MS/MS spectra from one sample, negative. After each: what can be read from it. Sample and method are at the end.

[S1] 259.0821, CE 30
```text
57.0343 = 210 C3H5O-
59.0139 = 650 C2H3O2-
87.0087 = 999 C3H3O3-
99.0454 = 202 C5H7O2-
101.1154 = 157
259.0847 = 346 C11H15O7- (precursor)
```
The ion is C11H15O7-. (p = 0.99). Retention 379 s.

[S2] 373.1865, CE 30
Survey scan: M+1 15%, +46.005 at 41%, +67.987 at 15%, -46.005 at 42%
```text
59.0137 = 999 C2H3O2-
75.8718 = 159
87.0088 = 268 C3H3O3-
143.0716 = 191 C7H11O3-
```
The ion is C18H29O8-. (p = 0.98). Retention 381 s.

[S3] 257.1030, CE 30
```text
57.0345 = 475 C3H5O-
59.0139 = 418 C2H3O2-
87.0090 = 805 C3H3O3-
115.0407 = 431 C5H7O3-
137.0604 = 508 C8H9O2-
153.0915 = 943 C9H13O2-
197.0837 = 478
254.1040 = 357
257.1039 = 999 C12H17O6- (precursor)
```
The ion is C12H17O6-. (p = 0.99). Retention 380 s.

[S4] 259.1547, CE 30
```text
59.0138 = 685 C2H3O2-
77.8789 = 145
87.0085 = 999 C3H3O3-
99.0454 = 167 C5H7O2-
136.9009 = 148
143.0724 = 200 C7H11O3-
259.1567 = 411 C13H23O5- (precursor)
```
The ion is C13H23O5-. (p = 1.00). Retention 381 s.

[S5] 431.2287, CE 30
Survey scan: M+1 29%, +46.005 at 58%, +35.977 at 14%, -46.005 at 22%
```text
57.0344 = 332 C3H5O-
59.0139 = 999 C2H3O2-
61.9884 = 259
87.0091 = 463 C3H3O3-
98.9459 = 267
272.8785 = 270
406.9727 = 274
```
The ion is C21H35O9-. (p = 1.00). Retention 381 s.

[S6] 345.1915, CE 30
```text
57.9564 = 137
59.0138 = 999 C2H3O2-
87.0088 = 294 C3H3O3-
113.0597 = 157
```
The ion is C17H29O7-. (p = 0.97). Retention 380 s.

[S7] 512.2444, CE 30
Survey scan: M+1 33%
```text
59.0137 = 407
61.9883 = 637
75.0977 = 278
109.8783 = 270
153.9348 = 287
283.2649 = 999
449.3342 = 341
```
Unknown. Retention 381 s.

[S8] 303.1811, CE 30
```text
59.0137 = 999 C2H3O2-
87.0088 = 254 C3H3O3-
117.0226 = 185
132.9939 = 176
222.8562 = 146
```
The ion is C15H27O6-. (p = 0.95). Retention 381 s.

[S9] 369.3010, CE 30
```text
59.0140 = 513 C2H3O2-
99.0088 = 999 C4H3O3-
113.0614 = 330 C6H9O2-
231.0351 = 297
326.1591 = 325
369.2994 = 457 C22H41O4- (precursor)
```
The ion is C22H41O4-. (p = 0.94). Retention 381 s.
Chance of each structure for C22H42O4 [M-H]-: 4-octadecoxy-4-oxobutanoic acid, CCCCCCCCCCCCCCCCCCOC(=O)CCC(=O)O 0.30; 4-(16-methylheptadecoxy)-4-oxobutanoic acid, CC(C)CCCCCCCCCCCCCCCOC(=O)CCC(=O)O 0.15; 4-octadecan-9-yloxy-4-oxobutanoic acid, CCCCCCCCCC(CCCCCCCC)OC(=O)CCC(=O)O 0.06; other 0.49

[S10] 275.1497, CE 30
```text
59.0136 = 716 C2H3O2-
71.9488 = 316
73.0298 = 293 C3H5O2-
87.0090 = 354 C3H3O3-
99.0451 = 342 C5H7O2-
143.0718 = 376 C7H11O3-
275.1516 = 999 C13H23O6- (precursor)
```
The ion is C13H23O6-. (p = 0.99). Retention 379 s.

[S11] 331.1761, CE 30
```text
59.0138 = 999 C2H3O2-
87.0088 = 117 C3H3O3-
178.7818 = 70
271.1200 = 219
331.1787 = 106 C16H27O7- (precursor)
```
The ion is C16H27O7-. (p = 0.98). Retention 381 s.

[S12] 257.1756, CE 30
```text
57.0346 = 493 C3H5O-
59.0138 = 522 C2H3O2-
76.9023 = 380
85.8686 = 343
87.0089 = 857 C3H3O3-
108.9086 = 448
119.0601 = 373
151.1141 = 426
153.0924 = 999 C9H13O2-
195.1012 = 407
213.1497 = 358 C12H21O3- (C2H4O lost)
257.1753 = 623 C14H25O4- (precursor)
```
The ion is C14H25O4-. (p = 0.92). Retention 380 s.

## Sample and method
Organism: Caenorhabditis elegans
Instrument: Thermo Orbitrap ID-X Tribrid
Preparation in this study: ~5,000 day 1 adult worms, Folch extraction with LipidSplash standards; reversed phase C18 UHPLC (Accucore), Orbitrap ID-X, positive and negative ESI, data-dependent MS2.
Genotype: osm-8(dr170) mutant
Method: negative mode lipidomics, C18
Time: day 1 adult
Medium: NGM plates with OP50, 51 mM NaCl
Material: whole worms (day 1 adults)
Data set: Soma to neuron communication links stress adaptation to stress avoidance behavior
